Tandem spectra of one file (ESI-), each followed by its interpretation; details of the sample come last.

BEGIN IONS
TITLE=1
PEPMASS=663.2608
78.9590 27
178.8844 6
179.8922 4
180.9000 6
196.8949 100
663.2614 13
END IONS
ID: No annotation.

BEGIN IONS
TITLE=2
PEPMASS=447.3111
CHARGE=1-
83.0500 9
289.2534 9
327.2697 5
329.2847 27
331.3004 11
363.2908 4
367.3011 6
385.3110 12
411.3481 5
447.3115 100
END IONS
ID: C27H43O5-; most likely C27H44O5 as [M-H]-. No structure assigned. Estimated probability 0.98.
Peak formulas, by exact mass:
  447.3115: C27H43O5- precursor
  385.3110: C26H41O2- loss of CH2O3
  367.3011: C26H39O- loss of CH4O4
  363.2908: C23H39O3- loss of C4H4O2
  331.3004: C23H39O- loss of C4H4O4
  329.2847: C23H37O- loss of C4H6O4
  327.2697: C23H35O- loss of C4H8O4
  289.2534: C20H33O- loss of C7H10O4
  83.0500: C5H7O-

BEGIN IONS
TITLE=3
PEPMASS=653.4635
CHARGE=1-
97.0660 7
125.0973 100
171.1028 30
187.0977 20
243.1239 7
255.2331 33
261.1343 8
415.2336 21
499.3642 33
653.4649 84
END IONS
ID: Ion formula C37H65O9-; adduct and structure open. Likely class: Glycerolipids. Estimated probability 1.00.
Peak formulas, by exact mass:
  653.4649: C37H65O9- precursor
  499.3642: C28H51O7- loss of C9H14O2
  415.2336: C21H35O8-
  261.1343: C12H21O6-
  255.2331: C16H31O2-
  243.1239: C12H19O5-
  187.0977: C9H15O4-
  171.1028: C9H15O3-
  125.0973: C8H13O-
  97.0660: C6H9O-

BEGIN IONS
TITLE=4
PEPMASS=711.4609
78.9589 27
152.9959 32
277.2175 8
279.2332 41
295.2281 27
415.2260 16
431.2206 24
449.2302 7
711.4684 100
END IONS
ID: No confident match or formula.

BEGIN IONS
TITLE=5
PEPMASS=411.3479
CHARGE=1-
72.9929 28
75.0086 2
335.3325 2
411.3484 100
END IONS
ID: Ion formula C25H47O4-; adduct and structure open. Estimated probability 0.97.
Peak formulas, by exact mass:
  411.3484: C25H47O4- precursor
  335.3325: C23H43O- loss of C2H4O3
  75.0086: C2H3O3-
  72.9929: C2HO3-

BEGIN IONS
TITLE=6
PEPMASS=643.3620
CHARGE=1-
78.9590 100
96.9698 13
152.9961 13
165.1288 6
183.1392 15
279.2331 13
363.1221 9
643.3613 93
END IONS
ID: C33H56O10P-; most likely C33H57O10P as [M-H]-. No structure assigned. Estimated probability 0.94.
Peak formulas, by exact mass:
  643.3613: C33H56O10P- precursor
  363.1221: C15H24O8P-
  279.2331: C18H31O2-
  183.1392: C11H19O2-
  165.1288: C11H17O-
  152.9961: C3H6O5P-
  96.9698: H2O4P-
  78.9590: O3P-

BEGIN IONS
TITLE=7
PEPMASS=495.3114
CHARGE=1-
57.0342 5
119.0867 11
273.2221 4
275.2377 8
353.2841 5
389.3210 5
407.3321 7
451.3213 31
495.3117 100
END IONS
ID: C31H43O5-; most likely C31H44O5 as [M-H]-. No structure assigned. Estimated probability 0.97.
Ranked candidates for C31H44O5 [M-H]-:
  C=C(C(=O)CC(C)C1CCC2(C)C3=CCC(C(=C)C)C(C)(CCC(=O)O)C3=CCC12C)C(C)C(=O)O: 13%
  CC1(C)CCC2(C(=O)O)CCC3(C)C(=CCC4C5(C)C=C(C(=O)O)C(=O)C(C)(C)C5CCC43C)C2C1: 7%
  none of these: 80%
Peak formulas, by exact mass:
  495.3117: C31H43O5- precursor
  451.3213: C30H43O3- loss of CO2
  407.3321: C29H43O- loss of C2O4
  389.3210: C29H41- loss of C2H2O5
  353.2841: C25H37O- loss of C6H6O4
  275.2377: C19H31O-
  273.2221: C19H29O-
  119.0867: C9H11-
  57.0342: C3H5O-

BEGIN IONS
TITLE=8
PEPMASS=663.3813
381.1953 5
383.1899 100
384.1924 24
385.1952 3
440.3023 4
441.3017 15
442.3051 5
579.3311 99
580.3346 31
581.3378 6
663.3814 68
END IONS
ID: No confident match or formula.

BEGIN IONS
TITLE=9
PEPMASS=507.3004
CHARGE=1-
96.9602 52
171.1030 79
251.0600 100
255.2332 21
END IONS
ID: Ion formula C25H47O8S-; adduct and structure open. Estimated probability 0.95.
Peak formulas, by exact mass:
  255.2332: C16H31O2-
  251.0600: C9H15O6S-
  171.1030: C9H15O3-
  96.9602: HO4S-

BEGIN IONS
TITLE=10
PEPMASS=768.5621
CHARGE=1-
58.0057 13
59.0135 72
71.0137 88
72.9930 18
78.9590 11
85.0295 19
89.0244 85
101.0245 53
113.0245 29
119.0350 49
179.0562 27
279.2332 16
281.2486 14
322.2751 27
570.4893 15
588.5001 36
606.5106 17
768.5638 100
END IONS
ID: Ion formula C43H78NO10-; adduct and structure open. Estimated probability 0.99.
Peak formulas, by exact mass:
  768.5638: C43H78NO10- precursor
  606.5106: C37H68NO5- loss of C6H10O5
  588.5001: C37H66NO4- loss of C6H12O6
  570.4893: C37H64NO3- loss of C6H14O7
  322.2751: C20H36NO2-
  281.2486: C18H33O2-
  279.2332: C18H31O2-
  179.0562: C6H11O6-
  119.0350: C4H7O4-
  113.0245: C5H5O3-
  101.0245: C4H5O3-
  89.0244: C3H5O3-
  85.0295: C4H5O2-
  72.9930: C2HO3-
  71.0137: C3H3O2-
  59.0135: C2H3O2-

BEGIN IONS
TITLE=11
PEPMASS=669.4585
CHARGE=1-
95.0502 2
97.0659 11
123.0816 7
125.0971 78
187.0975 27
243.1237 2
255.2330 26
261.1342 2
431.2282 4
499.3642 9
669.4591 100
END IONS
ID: Ion formula C37H65O10-; adduct and structure open. Estimated probability 0.99.
Peak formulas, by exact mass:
  669.4591: C37H65O10- precursor
  499.3642: C28H51O7- loss of C9H14O3
  431.2282: C21H35O9-
  255.2330: C16H31O2-
  187.0975: C9H15O4-
  125.0971: C8H13O-
  123.0816: C8H11O-
  97.0659: C6H9O-

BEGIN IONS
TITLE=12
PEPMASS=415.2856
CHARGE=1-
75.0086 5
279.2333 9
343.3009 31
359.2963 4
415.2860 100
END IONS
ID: C26H39O4-; most likely C26H40O4 as [M-H]-. No structure assigned. Estimated probability 0.98.
Peak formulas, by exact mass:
  415.2860: C26H39O4- precursor
  359.2963: C24H39O2- loss of C2O2
  343.3009: C24H39O- loss of C2O3
  279.2333: C18H31O2- loss of C8H8O2
  75.0086: C2H3O3-

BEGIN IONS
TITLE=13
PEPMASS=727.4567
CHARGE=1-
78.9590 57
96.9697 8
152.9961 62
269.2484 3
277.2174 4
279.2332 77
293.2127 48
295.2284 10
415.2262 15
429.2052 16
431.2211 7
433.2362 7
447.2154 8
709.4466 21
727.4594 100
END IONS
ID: C39H68O10P-; most likely C39H69O10P as [M-H]-. No structure assigned. Estimated probability 0.99.
Peak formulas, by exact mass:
  727.4594: C39H68O10P- precursor
  709.4466: C39H66O9P- loss of H2O
  447.2154: C21H36O8P-
  433.2362: C21H38O7P-
  431.2211: C21H36O7P-
  429.2052: C21H34O7P-
  415.2262: C21H36O6P-
  295.2284: C18H31O3-
  293.2127: C18H29O3-
  279.2332: C18H31O2-
  277.2174: C18H29O2-
  269.2484: C17H33O2-
  152.9961: C3H6O5P-
  96.9697: H2O4P-
  78.9590: O3P-

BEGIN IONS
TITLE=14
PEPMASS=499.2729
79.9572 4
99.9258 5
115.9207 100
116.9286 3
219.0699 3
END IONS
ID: Unknown.

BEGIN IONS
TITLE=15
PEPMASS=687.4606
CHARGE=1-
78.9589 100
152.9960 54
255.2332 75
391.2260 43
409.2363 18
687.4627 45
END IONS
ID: [M-H]- of PA 34:2;O, C37H69O9P. Estimated probability 0.97.
Peak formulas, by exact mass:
  687.4627: C37H68O9P- precursor
  409.2363: C19H38O7P-
  391.2260: C19H36O6P-
  255.2332: C16H31O2-
  152.9960: C3H6O5P-
  78.9589: O3P-

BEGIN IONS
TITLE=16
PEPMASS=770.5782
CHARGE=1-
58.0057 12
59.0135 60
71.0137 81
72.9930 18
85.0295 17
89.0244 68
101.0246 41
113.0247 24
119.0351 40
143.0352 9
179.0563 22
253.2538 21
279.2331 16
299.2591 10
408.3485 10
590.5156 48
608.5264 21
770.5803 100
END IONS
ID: Ion formula C43H80NO10-; adduct and structure open. Estimated probability 0.97.
Peak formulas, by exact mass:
  770.5803: C43H80NO10- precursor
  608.5264: C37H70NO5- loss of C6H10O5
  590.5156: C37H68NO4- loss of C6H12O6
  408.3485: C25H46NO3-
  299.2591: C18H35O3-
  279.2331: C18H31O2-
  253.2538: C17H33O-
  179.0563: C6H11O6-
  143.0352: C6H7O4-
  119.0351: C4H7O4-
  113.0247: C5H5O3-
  101.0246: C4H5O3-
  89.0244: C3H5O3-
  85.0295: C4H5O2-
  72.9930: C2HO3-
  71.0137: C3H3O2-
  59.0135: C2H3O2-

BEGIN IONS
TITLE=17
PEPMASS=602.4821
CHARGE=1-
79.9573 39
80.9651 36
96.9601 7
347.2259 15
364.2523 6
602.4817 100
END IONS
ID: Ion formula C34H68NO5S-; adduct and structure open. Likely class: Fatty Acyls. Estimated probability 1.00.
Peak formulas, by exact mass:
  602.4817: C34H68NO5S- precursor
  364.2523: C18H38NO4S-
  347.2259: C18H35O4S-
  96.9601: HO4S-
  80.9651: HO3S-

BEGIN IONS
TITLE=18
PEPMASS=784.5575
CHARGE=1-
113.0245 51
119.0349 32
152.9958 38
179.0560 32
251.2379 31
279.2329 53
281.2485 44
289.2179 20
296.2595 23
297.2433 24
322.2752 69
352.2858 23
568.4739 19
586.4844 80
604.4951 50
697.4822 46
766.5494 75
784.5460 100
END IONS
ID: Ion formula C43H78NO11-; adduct and structure open. Estimated probability 0.95.
Peak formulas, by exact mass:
  766.5494: C43H76NO10- loss of H2O
  604.4951: C37H66NO5- loss of C6H12O6
  586.4844: C37H64NO4- loss of C6H14O7
  352.2858: C21H38NO3-
  322.2752: C20H36NO2-
  297.2433: C18H33O3-
  296.2595: C18H34NO2-
  289.2179: C19H29O2-
  281.2485: C18H33O2-
  279.2329: C18H31O2-
  251.2379: C17H31O-
  179.0560: C6H11O6-
  119.0349: C4H7O4-
  113.0245: C5H5O3-

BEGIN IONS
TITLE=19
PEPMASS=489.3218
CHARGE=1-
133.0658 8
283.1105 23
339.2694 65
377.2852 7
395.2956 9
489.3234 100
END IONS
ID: Ion formula C29H45O6-; adduct and structure open. Estimated probability 0.93.
Ranked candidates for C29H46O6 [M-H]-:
  CC1(C)CCC2(C(=O)O)CCC3C(=CCC4C3(C)CCC3C(C)(CO)C(O)C(O)CC43C)C2C1O: 8%
  CC1(C)CCC2(C(=O)O)C(O)CC3C(=CCC4C3(C)CCC3C(C)(CO)C(O)C(O)CC43C)C2C1: 4%
  CC1CCC2(C(=O)O)CCC3C(=CCC4C3(C)CCC3C(C)(CO)C(O)C(O)CC43C)C2C1(C)O: 4%
  none of these: 84%
Peak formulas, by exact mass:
  489.3234: C29H45O6- precursor
  395.2956: C27H39O2- loss of C2H6O4
  377.2852: C27H37O- loss of C2H8O5
  339.2694: C24H35O- loss of C5H10O5
  133.0658: C9H9O-

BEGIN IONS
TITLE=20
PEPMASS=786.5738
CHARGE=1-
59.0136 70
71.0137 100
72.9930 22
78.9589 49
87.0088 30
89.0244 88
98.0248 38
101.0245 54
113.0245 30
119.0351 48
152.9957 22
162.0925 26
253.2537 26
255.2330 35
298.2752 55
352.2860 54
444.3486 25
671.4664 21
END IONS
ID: Ion formula C43H80NO11-; adduct and structure open. Estimated probability 0.97.
Peak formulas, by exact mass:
  352.2860: C21H38NO3-
  298.2752: C18H36NO2-
  255.2330: C16H31O2-
  253.2537: C17H33O-
  162.0925: C10H12NO-
  119.0351: C4H7O4-
  113.0245: C5H5O3-
  101.0245: C4H5O3-
  98.0248: C4H4NO2-
  89.0244: C3H5O3-
  87.0088: C3H3O3-
  72.9930: C2HO3-
  71.0137: C3H3O2-
  59.0136: C2H3O2-
